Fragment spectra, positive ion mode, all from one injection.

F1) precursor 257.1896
50.942 21
81.070 41 C6H9+
95.086 30
131.086 33
140.069 125
145.101 47 C11H13+
169.101 51 C13H13+
171.117 999 C13H15+
172.121 33
257.190 533 C18H25O+ precursor
Result: Ion formula C18H25O+; adduct and structure open. tR 257 s.
Possible structures for C18H24O [M+H]+ (probability): CC12CCc3c(ccc4c3CCCC4)C1CCC2O (0.08) | CC1CCc2c(cc3c(c2CC=O)CCC(C)C3)C1 (0.03) | not listed (0.89)

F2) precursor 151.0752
67.055 81 C5H7+
69.034 8
81.034 8
81.070 21 C6H9+
93.070 21 C7H9+
95.049 9
95.086 215 C7H11+
100.024 10
105.070 52 C8H9+
108.057 10
123.044 9
123.080 280 C8H11O+
128.019 46
147.020 8
151.076 999 C9H11O2+ precursor
Result: C9H11O2+; most likely C9H10O2 as [M+H]+. No structure assigned. tR 258 s.
Possible structures for C9H10O2 [M+H]+ (probability): 2-Ethyl-4-(2-furanyl)-2-propenal, CCC(C=O)=Cc1ccco1 (0.12) | 2-methyl-3-(3-methylfuran-2-yl)prop-2-enal, CC(C=O)=Cc1occc1C (0.06) | not listed (0.82)

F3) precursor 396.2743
81.070 77 C6H9+
95.086 86 C7H11+
109.101 84 C8H13+
121.101 79 C9H13+
131.085 92 C10H11+
135.117 64 C10H15+
145.101 84 C11H13+
157.101 66 C12H13+
211.148 76 C16H19+
251.180 66 C19H23+
269.191 377 C19H25O+
297.221 349 C21H29O+
315.233 78 C21H31O2+
325.217 216 C22H29O2+
343.228 204 C22H31O3+
361.238 999 C22H33O4+
377.284 68
379.296 76
Result: C22H38NO5+; most likely C22H34O5 as [M+NH4]+. No structure assigned. tR 258 s.

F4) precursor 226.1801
55.055 107 C4H7+
57.070 95 C4H9+
67.055 94 C5H7+
69.070 107 C5H9+
81.070 247 C6H9+
83.086 266 C6H11+
90.976 177
93.070 132 C7H9+
95.086 216 C7H11+
97.101 162 C7H13+
107.086 226 C8H11+
121.101 194 C9H13+
126.055 93
153.128 92
163.148 359 C12H19+
180.175 698 C12H22N+
208.170 137
226.181 999 C13H24NO2+ precursor
Result: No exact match. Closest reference: FA 13:1;O2 ([M+H-H2O]+ 227.1642), shifted by -0.9840 (+HN -O). That gives C13H24NO2+. Reads as O replaced by NH (such as acid to amide). The formula is firmer than the structure. tR 260 s.

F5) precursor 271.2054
67.055 24
85.968 29
107.086 34
145.101 28
157.102 32
164.825 24
170.109 33
171.117 38
183.081 49
183.117 29
185.133 999 C14H17+
197.133 43 C15H17+
225.164 40 C17H21+
253.195 168 C19H25+
271.206 703 C19H27O+ precursor
Result: Ion formula C19H27O+; adduct and structure open. tR 260 s.

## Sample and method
Organism: Rattus norvegicus
Instrument: Q Exactive
Preparation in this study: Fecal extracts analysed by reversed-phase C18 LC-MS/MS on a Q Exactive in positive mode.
Material: feces
Treatment: control diet
Dataset: ONR Primary - Rat - fecal
Tags: ONR, Stool, metabolomics, sleep, GNPS
